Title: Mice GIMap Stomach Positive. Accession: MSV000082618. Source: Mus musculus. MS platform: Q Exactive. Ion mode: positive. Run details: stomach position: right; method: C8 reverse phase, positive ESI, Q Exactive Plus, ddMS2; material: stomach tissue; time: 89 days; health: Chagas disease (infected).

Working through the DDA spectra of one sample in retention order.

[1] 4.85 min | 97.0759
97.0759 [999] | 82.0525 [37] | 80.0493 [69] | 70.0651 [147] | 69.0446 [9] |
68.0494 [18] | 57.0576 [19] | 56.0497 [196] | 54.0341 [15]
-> Composition C5H9N2+; not identified further.
Peak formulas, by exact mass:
- 54.0341 = C3H4N+ (loss of C2H5N)
- 56.0497 = C3H6N+ (loss of C2H3N)
- 68.0494 = C4H6N+ (loss of CH3N)
- 69.0446 = C3H5N2+ (loss of C2H4)
- 70.0651 = C4H8N+ (loss of HCN)
- 80.0493 = C5H6N+ (loss of NH3)
- 97.0759 = C5H9N2+ precursor

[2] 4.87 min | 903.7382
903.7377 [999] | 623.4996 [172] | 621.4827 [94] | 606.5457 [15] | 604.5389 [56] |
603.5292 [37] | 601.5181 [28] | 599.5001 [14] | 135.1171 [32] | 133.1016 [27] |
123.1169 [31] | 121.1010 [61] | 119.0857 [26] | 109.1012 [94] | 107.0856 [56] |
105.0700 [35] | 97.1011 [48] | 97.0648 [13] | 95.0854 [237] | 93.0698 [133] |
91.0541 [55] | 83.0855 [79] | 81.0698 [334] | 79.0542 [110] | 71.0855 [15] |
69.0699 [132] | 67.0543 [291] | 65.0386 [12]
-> C57H100NaO6+; most likely C57H100O6 as [M+Na]+. No structure assigned. Likely class: Glycerolipids.
Peak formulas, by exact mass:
- 67.0543 = C5H7+
- 69.0699 = C5H9+
- 71.0855 = C5H11+
- 79.0542 = C6H7+
- 81.0698 = C6H9+
- 83.0855 = C6H11+
- 91.0541 = C7H7+
- 93.0698 = C7H9+
- 95.0854 = C7H11+
- 97.1011 = C7H13+
- 105.0700 = C8H9+
- 107.0856 = C8H11+
- 109.1012 = C8H13+
- 119.0857 = C9H11+
- 121.1010 = C9H13+
- 123.1169 = C9H15+
- 133.1016 = C10H13+
- 135.1171 = C10H15+
- 599.5001 = C37H68NaO4+
- 601.5181 = C39H69O4+
- 603.5292 = C37H72NaO4+
- 621.4827 = C39H66NaO4+
- 623.4996 = C39H68NaO4+
- 903.7377 = C57H100NaO6+ precursor

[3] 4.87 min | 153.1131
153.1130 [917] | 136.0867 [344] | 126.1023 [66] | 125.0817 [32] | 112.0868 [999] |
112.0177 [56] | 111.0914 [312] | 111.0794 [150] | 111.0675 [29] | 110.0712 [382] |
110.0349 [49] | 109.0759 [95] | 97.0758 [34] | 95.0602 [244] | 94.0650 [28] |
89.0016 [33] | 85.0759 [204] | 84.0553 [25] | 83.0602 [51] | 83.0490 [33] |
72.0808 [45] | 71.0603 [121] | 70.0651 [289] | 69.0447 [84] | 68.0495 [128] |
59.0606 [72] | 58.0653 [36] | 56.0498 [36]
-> Composition C7H13N4+; not identified further.
Peak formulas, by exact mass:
- 59.0606 = C2H7N2+ (loss of C5H6N2)
- 68.0495 = C4H6N+ (loss of C3H7N3)
- 69.0447 = C3H5N2+ (loss of C4H8N2)
- 70.0651 = C4H8N+ (loss of C3H5N3)
- 71.0603 = C3H7N2+ (loss of C4H6N2)
- 72.0808 = C4H10N+ (loss of C3H3N3)
- 83.0602 = C4H7N2+ (loss of C3H6N2)
- 85.0759 = C4H9N2+ (loss of C3H4N2)
- 95.0602 = C5H7N2+ (loss of C2H6N2)
- 109.0759 = C6H9N2+ (loss of CH4N2)
- 110.0712 = C5H8N3+ (loss of C2H5N)
- 111.0914 = C6H11N2+ (loss of CH2N2)
- 112.0868 = C5H10N3+ (loss of C2H3N)
- 126.1023 = C6H12N3+ (loss of HCN)
- 136.0867 = C7H10N3+ (loss of NH3)
- 153.1130 = C7H13N4+ precursor

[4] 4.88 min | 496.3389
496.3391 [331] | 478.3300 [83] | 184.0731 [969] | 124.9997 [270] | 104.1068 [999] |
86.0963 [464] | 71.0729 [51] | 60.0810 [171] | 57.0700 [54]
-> [M+H]+ of LPC 16:0, C24H50NO7P (rule-based lipid annotation).
Peak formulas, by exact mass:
- 57.0700 = C4H9+
- 60.0810 = C3H10N+
- 86.0963 = C5H12N+
- 104.1068 = C5H14NO+
- 124.9997 = C2H6O4P+
- 184.0731 = C5H15NO4P+
- 478.3300 = C24H49NO6P+ (loss of H2O)
- 496.3391 = C24H51NO7P+ precursor

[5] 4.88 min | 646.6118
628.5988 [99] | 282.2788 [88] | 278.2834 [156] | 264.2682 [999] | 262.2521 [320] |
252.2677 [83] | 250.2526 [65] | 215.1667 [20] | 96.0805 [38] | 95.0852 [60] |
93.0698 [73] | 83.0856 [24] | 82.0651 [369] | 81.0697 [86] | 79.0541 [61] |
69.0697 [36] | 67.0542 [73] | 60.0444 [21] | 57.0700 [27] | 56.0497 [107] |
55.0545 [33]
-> Level 3: Cer 42:3;O2 | C42H79NO3 | [M+H]+.
Peak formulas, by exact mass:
- 56.0497 = C3H6N+
- 67.0542 = C5H7+
- 79.0541 = C6H7+
- 81.0697 = C6H9+
- 82.0651 = C5H8N+
- 93.0698 = C7H9+
- 95.0852 = C7H11+
- 250.2526 = C17H32N+
- 252.2677 = C17H34N+
- 262.2521 = C18H32N+
- 264.2682 = C18H34N+
- 278.2834 = C19H36N+
- 282.2788 = C18H36NO+

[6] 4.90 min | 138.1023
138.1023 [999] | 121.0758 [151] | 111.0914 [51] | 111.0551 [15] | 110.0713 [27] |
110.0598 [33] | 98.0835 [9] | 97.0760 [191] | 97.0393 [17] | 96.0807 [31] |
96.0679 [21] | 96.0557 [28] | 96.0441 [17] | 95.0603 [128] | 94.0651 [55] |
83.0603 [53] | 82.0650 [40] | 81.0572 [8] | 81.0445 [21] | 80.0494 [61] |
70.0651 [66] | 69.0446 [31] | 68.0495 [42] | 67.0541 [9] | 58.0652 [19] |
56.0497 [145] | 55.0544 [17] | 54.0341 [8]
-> Composition C7H12N3+; not identified further.
Peak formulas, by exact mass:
- 54.0341 = C3H4N+ (loss of C4H8N2)
- 55.0544 = C4H7+ (loss of C3H5N3)
- 56.0497 = C3H6N+ (loss of C4H6N2)
- 58.0652 = C3H8N+ (loss of C4H4N2)
- 67.0541 = C5H7+ (loss of C2H5N3)
- 68.0495 = C4H6N+ (loss of C3H6N2)
- 69.0446 = C3H5N2+ (loss of C4H7N)
- 70.0651 = C4H8N+ (loss of C3H4N2)
- 80.0494 = C5H6N+ (loss of C2H6N2)
- 81.0445 = C4H5N2+ (loss of C3H7N)
- 82.0650 = C5H8N+ (loss of C2H4N2)
- 83.0603 = C4H7N2+ (loss of C3H5N)
- 94.0651 = C6H8N+ (loss of CH4N2)
- 95.0603 = C5H7N2+ (loss of C2H5N)
- 96.0557 = C4H6N3+ (loss of C3H6)
- 96.0807 = C6H10N+ (loss of CH2N2)
- 97.0760 = C5H9N2+ (loss of C2H3N)
- 110.0713 = C5H8N3+ (loss of C2H4)
- 111.0914 = C6H11N2+ (loss of HCN)
- 121.0758 = C7H9N2+ (loss of NH3)
- 138.1023 = C7H12N3+ precursor

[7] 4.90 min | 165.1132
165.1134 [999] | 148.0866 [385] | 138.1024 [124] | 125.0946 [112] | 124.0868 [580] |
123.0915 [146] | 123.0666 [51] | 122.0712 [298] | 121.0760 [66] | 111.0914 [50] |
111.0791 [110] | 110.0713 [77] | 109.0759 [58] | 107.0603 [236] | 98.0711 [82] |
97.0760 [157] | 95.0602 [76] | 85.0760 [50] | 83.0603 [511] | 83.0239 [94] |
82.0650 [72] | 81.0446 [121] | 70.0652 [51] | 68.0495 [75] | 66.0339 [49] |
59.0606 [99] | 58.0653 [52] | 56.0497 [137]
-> Composition C8H13N4+; not identified further.
Peak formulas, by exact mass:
- 56.0497 = C3H6N+
- 58.0653 = C3H8N+
- 59.0606 = C2H7N2+
- 66.0339 = C4H4N+ (loss of C4H9N3)
- 68.0495 = C4H6N+ (loss of C4H7N3)
- 70.0652 = C4H8N+ (loss of C4H5N3)
- 81.0446 = C4H5N2+ (loss of C4H8N2)
- 82.0650 = C5H8N+ (loss of C3H5N3)
- 83.0603 = C4H7N2+ (loss of C4H6N2)
- 85.0760 = C4H9N2+ (loss of C4H4N2)
- 95.0602 = C5H7N2+ (loss of C3H6N2)
- 97.0760 = C5H9N2+ (loss of C3H4N2)
- 98.0711 = C4H8N3+ (loss of C4H5N)
- 107.0603 = C6H7N2+ (loss of C2H6N2)
- 109.0759 = C6H9N2+ (loss of C2H4N2)
- 110.0713 = C5H8N3+ (loss of C3H5N)
- 111.0914 = C6H11N2+ (loss of C2H2N2)
- 121.0760 = C7H9N2+ (loss of CH4N2)
- 122.0712 = C6H8N3+ (loss of C2H5N)
- 123.0666 = C5H7N4+ (loss of C3H6)
- 123.0915 = C7H11N2+ (loss of CH2N2)
- 124.0868 = C6H10N3+ (loss of C2H3N)
- 138.1024 = C7H12N3+ (loss of HCN)
- 148.0866 = C8H10N3+ (loss of NH3)
- 165.1134 = C8H13N4+ precursor

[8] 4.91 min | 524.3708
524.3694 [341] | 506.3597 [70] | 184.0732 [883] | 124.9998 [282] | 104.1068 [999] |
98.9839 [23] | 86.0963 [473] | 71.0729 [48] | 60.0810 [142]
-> Fragments are those of a lysophosphatidylcholine. Mass fits LPC 18:0, C26H54NO7P, as [M+H]+.
Peak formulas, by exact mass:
- 60.0810 = C3H10N+
- 86.0963 = C5H12N+
- 104.1068 = C5H14NO+
- 124.9998 = C2H6O4P+
- 184.0732 = C5H15NO4P+
- 506.3597 = C26H53NO6P+ (loss of H2O)
- 524.3694 = C26H55NO7P+ precursor

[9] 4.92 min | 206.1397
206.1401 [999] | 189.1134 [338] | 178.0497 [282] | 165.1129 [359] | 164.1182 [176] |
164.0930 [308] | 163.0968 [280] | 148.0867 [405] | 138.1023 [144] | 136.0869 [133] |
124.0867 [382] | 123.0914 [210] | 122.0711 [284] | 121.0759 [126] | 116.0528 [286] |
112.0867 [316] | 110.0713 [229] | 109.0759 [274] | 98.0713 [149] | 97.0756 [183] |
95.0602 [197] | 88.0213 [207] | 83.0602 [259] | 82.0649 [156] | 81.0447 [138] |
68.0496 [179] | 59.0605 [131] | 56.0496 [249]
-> Tentative composition C10H16N5+.
Peak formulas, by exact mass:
- 56.0496 = C3H6N+
- 59.0605 = C2H7N2+
- 68.0496 = C4H6N+
- 81.0447 = C4H5N2+
- 82.0649 = C5H8N+
- 83.0602 = C4H7N2+
- 95.0602 = C5H7N2+
- 97.0756 = C5H9N2+
- 98.0713 = C4H8N3+
- 109.0759 = C6H9N2+ (loss of C4H7N3)
- 110.0713 = C5H8N3+ (loss of C5H8N2)
- 112.0867 = C5H10N3+ (loss of C5H6N2)
- 121.0759 = C7H9N2+ (loss of C3H7N3)
- 122.0711 = C6H8N3+ (loss of C4H8N2)
- 123.0914 = C7H11N2+ (loss of C3H5N3)
- 124.0867 = C6H10N3+ (loss of C4H6N2)
- 136.0869 = C7H10N3+ (loss of C3H6N2)
- 138.1023 = C7H12N3+ (loss of C3H4N2)
- 148.0867 = C8H10N3+ (loss of C2H6N2)
- 163.0968 = C8H11N4+ (loss of C2H5N)
- 164.0930 = C7H10N5+ (loss of C3H6)
- 164.1182 = C9H14N3+ (loss of CH2N2)
- 165.1129 = C8H13N4+ (loss of C2H3N)
- 189.1134 = C10H13N4+ (loss of NH3)
- 206.1401 = C10H16N5+ precursor

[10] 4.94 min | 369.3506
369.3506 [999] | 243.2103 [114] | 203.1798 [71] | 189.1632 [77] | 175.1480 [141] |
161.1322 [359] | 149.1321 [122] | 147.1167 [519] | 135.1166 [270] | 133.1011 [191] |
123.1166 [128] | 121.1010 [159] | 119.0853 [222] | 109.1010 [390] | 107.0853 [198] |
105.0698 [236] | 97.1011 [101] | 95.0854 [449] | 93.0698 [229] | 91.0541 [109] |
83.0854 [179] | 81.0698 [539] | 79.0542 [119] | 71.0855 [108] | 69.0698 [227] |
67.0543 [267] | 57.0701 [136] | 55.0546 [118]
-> Composition C27H45+; not identified further. Likely class: Steroids and steroid derivatives.
Peak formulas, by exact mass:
- 55.0546 = C4H7+
- 57.0701 = C4H9+
- 67.0543 = C5H7+
- 69.0698 = C5H9+
- 71.0855 = C5H11+
- 79.0542 = C6H7+
- 81.0698 = C6H9+
- 83.0854 = C6H11+
- 91.0541 = C7H7+
- 93.0698 = C7H9+
- 95.0854 = C7H11+
- 97.1011 = C7H13+
- 105.0698 = C8H9+
- 107.0853 = C8H11+
- 109.1010 = C8H13+
- 119.0853 = C9H11+
- 121.1010 = C9H13+
- 123.1166 = C9H15+
- 133.1011 = C10H13+
- 135.1166 = C10H15+
- 147.1167 = C11H15+
- 149.1321 = C11H17+
- 161.1322 = C12H17+
- 175.1480 = C13H19+
- 189.1632 = C14H21+
- 203.1798 = C15H23+
- 243.2103 = C18H27+
- 369.3506 = C27H45+ precursor

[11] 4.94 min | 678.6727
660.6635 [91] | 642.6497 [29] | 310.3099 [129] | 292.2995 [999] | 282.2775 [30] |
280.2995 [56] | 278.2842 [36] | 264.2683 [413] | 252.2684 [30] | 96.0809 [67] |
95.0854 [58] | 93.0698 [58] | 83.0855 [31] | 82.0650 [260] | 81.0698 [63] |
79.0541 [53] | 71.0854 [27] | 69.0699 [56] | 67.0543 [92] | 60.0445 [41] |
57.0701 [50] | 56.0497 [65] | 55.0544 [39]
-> Level 3: Cer 44:1;O2 | C44H87NO3 | [M+H]+.
Peak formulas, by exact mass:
- 56.0497 = C3H6N+
- 57.0701 = C4H9+
- 60.0445 = C2H6NO+
- 67.0543 = C5H7+
- 69.0699 = C5H9+
- 79.0541 = C6H7+
- 81.0698 = C6H9+
- 82.0650 = C5H8N+
- 93.0698 = C7H9+
- 95.0854 = C7H11+
- 96.0809 = C6H10N+
- 264.2683 = C18H34N+
- 280.2995 = C19H38N+
- 292.2995 = C20H38N+
- 310.3099 = C20H40NO+
- 660.6635 = C44H86NO2+ (loss of H2O)

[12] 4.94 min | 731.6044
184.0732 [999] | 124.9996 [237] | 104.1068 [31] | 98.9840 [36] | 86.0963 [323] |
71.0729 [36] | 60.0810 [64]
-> SM 36:1;O2, C41H83N2O6P, [M+H]+; sphingomyelin by its class-specific fragments.
Peak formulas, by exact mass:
- 60.0810 = C3H10N+
- 86.0963 = C5H12N+
- 124.9996 = C2H6O4P+
- 184.0732 = C5H15NO4P+

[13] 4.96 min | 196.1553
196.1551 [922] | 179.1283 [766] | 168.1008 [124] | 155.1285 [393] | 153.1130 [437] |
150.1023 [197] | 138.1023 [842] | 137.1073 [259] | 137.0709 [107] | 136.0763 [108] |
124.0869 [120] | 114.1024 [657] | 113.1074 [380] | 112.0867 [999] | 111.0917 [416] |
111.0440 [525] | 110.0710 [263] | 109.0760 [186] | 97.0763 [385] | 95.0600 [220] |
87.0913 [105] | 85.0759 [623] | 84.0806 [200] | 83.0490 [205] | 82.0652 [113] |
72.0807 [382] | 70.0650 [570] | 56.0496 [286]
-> Composition C9H18N5+; not identified further.
Peak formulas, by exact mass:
- 56.0496 = C3H6N+
- 70.0650 = C4H8N+
- 72.0807 = C4H10N+
- 82.0652 = C5H8N+
- 84.0806 = C5H10N+
- 85.0759 = C4H9N2+
- 87.0913 = C4H11N2+
- 95.0600 = C5H7N2+
- 97.0763 = C5H9N2+ (loss of C4H9N3)
- 109.0760 = C6H9N2+ (loss of C3H9N3)
- 110.0710 = C5H8N3+ (loss of C4H10N2)
- 111.0917 = C6H11N2+ (loss of C3H7N3)
- 112.0867 = C5H10N3+ (loss of C4H8N2)
- 113.1074 = C6H13N2+ (loss of C3H5N3)
- 114.1024 = C5H12N3+ (loss of C4H6N2)
- 124.0869 = C6H10N3+ (loss of C3H8N2)
- 137.1073 = C8H13N2+ (loss of CH5N3)
- 138.1023 = C7H12N3+ (loss of C2H6N2)
- 150.1023 = C8H12N3+ (loss of CH6N2)
- 153.1130 = C7H13N4+ (loss of C2H5N)
- 155.1285 = C7H15N4+ (loss of C2H3N)
- 179.1283 = C9H15N4+ (loss of NH3)
- 196.1551 = C9H18N5+ precursor

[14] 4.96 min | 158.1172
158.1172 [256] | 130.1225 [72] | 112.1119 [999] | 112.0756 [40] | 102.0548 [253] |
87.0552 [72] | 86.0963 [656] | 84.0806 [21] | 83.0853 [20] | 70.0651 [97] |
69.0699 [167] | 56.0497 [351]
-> C8H16NO2+; most likely C8H15NO2 as [M+H]+. No structure assigned. Likely class: Carboxylic acids and derivatives.
Peak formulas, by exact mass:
- 56.0497 = C3H6N+
- 69.0699 = C5H9+ (loss of C3H7NO2)
- 70.0651 = C4H8N+ (loss of C4H8O2)
- 86.0963 = C5H12N+ (loss of C3H4O2)
- 102.0548 = C4H8NO2+ (loss of C4H8)
- 112.0756 = C6H10NO+ (loss of C2H6O)
- 112.1119 = C7H14N+ (loss of CH2O2)
- 130.1225 = C7H16NO+ (loss of CO)
- 158.1172 = C8H16NO2+ precursor
Structure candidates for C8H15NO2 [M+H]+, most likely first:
- 2-(ethenylamino)-4-methylpentanoic acid, C=CNC(CC(C)C)C(=O)O (0.13)
- 2-methyl-4-(2-methylpropyl)-1,3-oxazolidin-5-one, CC(C)CC1NC(C)OC1=O (0.04)
- something else (0.83)

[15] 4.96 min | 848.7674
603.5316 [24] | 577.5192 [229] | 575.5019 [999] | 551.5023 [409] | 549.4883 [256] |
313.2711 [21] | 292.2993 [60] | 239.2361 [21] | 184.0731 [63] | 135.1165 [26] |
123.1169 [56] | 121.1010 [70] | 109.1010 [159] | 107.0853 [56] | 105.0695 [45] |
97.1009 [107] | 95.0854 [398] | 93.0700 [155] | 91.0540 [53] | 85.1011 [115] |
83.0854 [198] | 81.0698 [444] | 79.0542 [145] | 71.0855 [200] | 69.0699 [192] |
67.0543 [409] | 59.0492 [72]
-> Level 3: TG 50:2 | C53H98O6 | [M+NH4]+. Sum composition; the individual chains are not resolved.
Peak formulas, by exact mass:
- 59.0492 = C3H7O+
- 67.0543 = C5H7+
- 69.0699 = C5H9+
- 71.0855 = C5H11+
- 79.0542 = C6H7+
- 81.0698 = C6H9+
- 83.0854 = C6H11+
- 85.1011 = C6H13+
- 91.0540 = C7H7+
- 93.0700 = C7H9+
- 95.0854 = C7H11+
- 97.1009 = C7H13+
- 105.0695 = C8H9+
- 107.0853 = C8H11+
- 109.1010 = C8H13+
- 121.1010 = C9H13+
- 123.1169 = C9H15+
- 292.2993 = C20H38N+
- 549.4883 = C35H65O4+
- 551.5023 = C35H67O4+
- 575.5019 = C37H67O4+
- 577.5192 = C37H69O4+

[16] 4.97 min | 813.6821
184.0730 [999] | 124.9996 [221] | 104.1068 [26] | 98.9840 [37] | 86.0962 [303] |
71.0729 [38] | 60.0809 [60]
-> Lipid: SM 42:2;O2 (C47H93N2O6P, [M+H]+). Sum composition; the individual chains are not resolved.
Peak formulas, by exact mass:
- 60.0809 = C3H10N+
- 86.0962 = C5H12N+
- 124.9996 = C2H6O4P+
- 184.0730 = C5H15NO4P+

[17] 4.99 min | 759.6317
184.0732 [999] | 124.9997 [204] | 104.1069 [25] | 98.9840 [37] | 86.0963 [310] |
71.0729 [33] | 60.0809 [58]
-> Lipid SM 38:1;O2 (C43H87N2O6P, [M+H]+); chains and positions are not fixed.
Peak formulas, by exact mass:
- 60.0809 = C3H10N+
- 86.0963 = C5H12N+
- 124.9997 = C2H6O4P+
- 184.0732 = C5H15NO4P+

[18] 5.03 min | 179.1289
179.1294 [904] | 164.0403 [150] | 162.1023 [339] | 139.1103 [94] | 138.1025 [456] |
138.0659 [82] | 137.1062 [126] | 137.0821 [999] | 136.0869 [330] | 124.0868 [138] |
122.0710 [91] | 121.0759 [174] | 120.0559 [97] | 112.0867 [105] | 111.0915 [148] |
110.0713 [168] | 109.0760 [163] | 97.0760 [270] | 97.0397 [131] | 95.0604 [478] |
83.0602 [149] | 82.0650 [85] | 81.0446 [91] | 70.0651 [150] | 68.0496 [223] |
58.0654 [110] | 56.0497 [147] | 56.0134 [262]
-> Composition C9H15N4+; not identified further.
Peak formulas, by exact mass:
- 56.0497 = C3H6N+
- 58.0654 = C3H8N+
- 68.0496 = C4H6N+
- 70.0651 = C4H8N+
- 81.0446 = C4H5N2+ (loss of C5H10N2)
- 82.0650 = C5H8N+ (loss of C4H7N3)
- 83.0602 = C4H7N2+ (loss of C5H8N2)
- 95.0604 = C5H7N2+ (loss of C4H8N2)
- 97.0760 = C5H9N2+ (loss of C4H6N2)
- 109.0760 = C6H9N2+ (loss of C3H6N2)
- 110.0713 = C5H8N3+ (loss of C4H7N)
- 111.0915 = C6H11N2+ (loss of C3H4N2)
- 112.0867 = C5H10N3+ (loss of C4H5N)
- 120.0559 = C6H6N3+ (loss of C3H9N)
- 121.0759 = C7H9N2+ (loss of C2H6N2)
- 122.0710 = C6H8N3+ (loss of C3H7N)
- 124.0868 = C6H10N3+ (loss of C3H5N)
- 136.0869 = C7H10N3+ (loss of C2H5N)
- 137.0821 = C6H9N4+ (loss of C3H6)
- 137.1062 = C8H13N2+ (loss of CH2N2)
- 138.1025 = C7H12N3+ (loss of C2H3N)
- 162.1023 = C9H12N3+ (loss of NH3)
- 179.1294 = C9H15N4+ precursor

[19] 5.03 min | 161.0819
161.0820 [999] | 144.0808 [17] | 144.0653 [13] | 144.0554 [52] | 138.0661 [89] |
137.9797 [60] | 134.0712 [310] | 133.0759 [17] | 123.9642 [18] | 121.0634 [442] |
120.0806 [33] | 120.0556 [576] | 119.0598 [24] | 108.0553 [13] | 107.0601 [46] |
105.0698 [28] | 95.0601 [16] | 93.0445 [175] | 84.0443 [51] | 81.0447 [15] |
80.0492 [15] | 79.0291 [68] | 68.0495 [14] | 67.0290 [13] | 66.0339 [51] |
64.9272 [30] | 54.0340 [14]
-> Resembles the [M+H-H2O]+ spectrum of a known compound (CCc1noc(C2CN=CNC2)n1, m/z 163.0978); the precursor differs by -H2. Ion formula C8H9N4+. The scaffold is a hypothesis.
Peak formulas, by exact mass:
- 54.0340 = C3H4N+
- 79.0291 = C4H3N2+ (loss of C4H6N2)
- 81.0447 = C4H5N2+ (loss of C4H4N2)
- 93.0445 = C5H5N2+ (loss of C3H4N2)
- 95.0601 = C5H7N2+ (loss of C3H2N2)
- 119.0598 = C7H7N2+ (loss of CH2N2)
- 120.0556 = C6H6N3+ (loss of C2H3N)
- 121.0634 = C6H7N3+•
- 134.0712 = C7H8N3+ (loss of HCN)
- 161.0820 = C8H9N4+ precursor

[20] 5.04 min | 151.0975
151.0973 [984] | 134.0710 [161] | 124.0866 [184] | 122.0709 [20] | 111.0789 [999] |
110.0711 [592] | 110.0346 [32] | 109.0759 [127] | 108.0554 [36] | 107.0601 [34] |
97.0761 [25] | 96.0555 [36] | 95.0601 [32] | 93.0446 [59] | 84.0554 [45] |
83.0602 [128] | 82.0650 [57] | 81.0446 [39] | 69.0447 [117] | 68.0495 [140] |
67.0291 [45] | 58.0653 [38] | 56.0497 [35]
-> Composition C7H11N4+; not identified further.
Peak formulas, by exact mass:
- 67.0291 = C3H3N2+ (loss of C4H8N2)
- 68.0495 = C4H6N+ (loss of C3H5N3)
- 69.0447 = C3H5N2+ (loss of C4H6N2)
- 82.0650 = C5H8N+ (loss of C2H3N3)
- 83.0602 = C4H7N2+ (loss of C3H4N2)
- 84.0554 = C3H6N3+ (loss of C4H5N)
- 93.0446 = C5H5N2+ (loss of C2H6N2)
- 109.0759 = C6H9N2+ (loss of CH2N2)
- 110.0711 = C5H8N3+ (loss of C2H3N)
- 124.0866 = C6H10N3+ (loss of HCN)
- 134.0710 = C7H8N3+ (loss of NH3)
- 151.0973 = C7H11N4+ precursor

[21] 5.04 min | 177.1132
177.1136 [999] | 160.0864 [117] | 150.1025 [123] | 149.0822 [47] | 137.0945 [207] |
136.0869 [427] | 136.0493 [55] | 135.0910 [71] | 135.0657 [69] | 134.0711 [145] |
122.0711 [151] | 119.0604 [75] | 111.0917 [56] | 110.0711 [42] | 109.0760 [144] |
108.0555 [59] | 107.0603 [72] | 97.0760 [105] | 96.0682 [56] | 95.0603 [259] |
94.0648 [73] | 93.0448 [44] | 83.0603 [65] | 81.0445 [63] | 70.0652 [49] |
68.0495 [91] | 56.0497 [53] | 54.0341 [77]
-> Composition C9H13N4+; not identified further.
Peak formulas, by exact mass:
- 54.0341 = C3H4N+
- 56.0497 = C3H6N+
- 68.0495 = C4H6N+
- 70.0652 = C4H8N+
- 81.0445 = C4H5N2+ (loss of C5H8N2)
- 83.0603 = C4H7N2+ (loss of C5H6N2)
- 93.0448 = C5H5N2+ (loss of C4H8N2)
- 94.0648 = C6H8N+ (loss of C3H5N3)
- 95.0603 = C5H7N2+ (loss of C4H6N2)
- 97.0760 = C5H9N2+ (loss of C4H4N2)
- 107.0603 = C6H7N2+ (loss of C3H6N2)
- 108.0555 = C5H6N3+ (loss of C4H7N)
- 109.0760 = C6H9N2+ (loss of C3H4N2)
- 110.0711 = C5H8N3+ (loss of C4H5N)
- 111.0917 = C6H11N2+ (loss of C3H2N2)
- 119.0604 = C7H7N2+ (loss of C2H6N2)
- 122.0711 = C6H8N3+ (loss of C3H5N)
- 134.0711 = C7H8N3+ (loss of C2H5N)
- 135.0657 = C6H7N4+ (loss of C3H6)
- 135.0910 = C8H11N2+ (loss of CH2N2)
- 136.0869 = C7H10N3+ (loss of C2H3N)
- 137.0945 = C7H11N3+•
- 149.0822 = C7H9N4+ (loss of C2H4)
- 150.1025 = C8H12N3+ (loss of HCN)
- 160.0864 = C9H10N3+ (loss of NH3)
- 177.1136 = C9H13N4+ precursor

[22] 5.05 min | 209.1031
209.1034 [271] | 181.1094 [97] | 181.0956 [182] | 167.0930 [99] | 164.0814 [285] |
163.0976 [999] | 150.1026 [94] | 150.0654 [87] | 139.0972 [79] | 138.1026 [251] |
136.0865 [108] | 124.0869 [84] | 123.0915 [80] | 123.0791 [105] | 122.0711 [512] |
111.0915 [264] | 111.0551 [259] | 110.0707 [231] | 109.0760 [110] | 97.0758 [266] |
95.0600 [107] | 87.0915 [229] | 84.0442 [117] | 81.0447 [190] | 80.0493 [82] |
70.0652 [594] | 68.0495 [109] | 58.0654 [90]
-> Composition C9H13N4O2+; not identified further.
Peak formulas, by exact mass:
- 58.0654 = C3H8N+
- 68.0495 = C4H6N+
- 70.0652 = C4H8N+
- 80.0493 = C5H6N+
- 81.0447 = C4H5N2+
- 84.0442 = C4H6NO+
- 95.0600 = C5H7N2+
- 97.0758 = C5H9N2+
- 109.0760 = C6H9N2+
- 110.0707 = C5H8N3+ (loss of C4H5NO2)
- 111.0551 = C5H7N2O+ (loss of C4H6N2O)
- 111.0915 = C6H11N2+ (loss of C3H2N2O2)
- 122.0711 = C6H8N3+ (loss of C3H5NO2)
- 123.0791 = C6H9N3+•
- 123.0915 = C7H11N2+ (loss of C2H2N2O2)
- 124.0869 = C6H10N3+ (loss of C3H3NO2)
- 136.0865 = C7H10N3+ (loss of C2H3NO2)
- 138.1026 = C7H12N3+ (loss of C2HNO2)
- 139.0972 = C6H11N4+ (loss of C3H2O2)
- 150.0654 = C7H8N3O+ (loss of C2H5NO)
- 150.1026 = C8H12N3+ (loss of CHNO2)
- 163.0976 = C8H11N4+ (loss of CH2O2)
- 164.0814 = C8H10N3O+ (loss of CH3NO)
- 167.0930 = C7H11N4O+ (loss of C2H2O)
- 209.1034 = C9H13N4O2+ precursor
Structure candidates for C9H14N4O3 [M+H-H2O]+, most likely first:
- Carnosine, NCCC(=O)NC(Cc1cnc[nH]1)C(=O)O (0.22)
- something else (0.78)
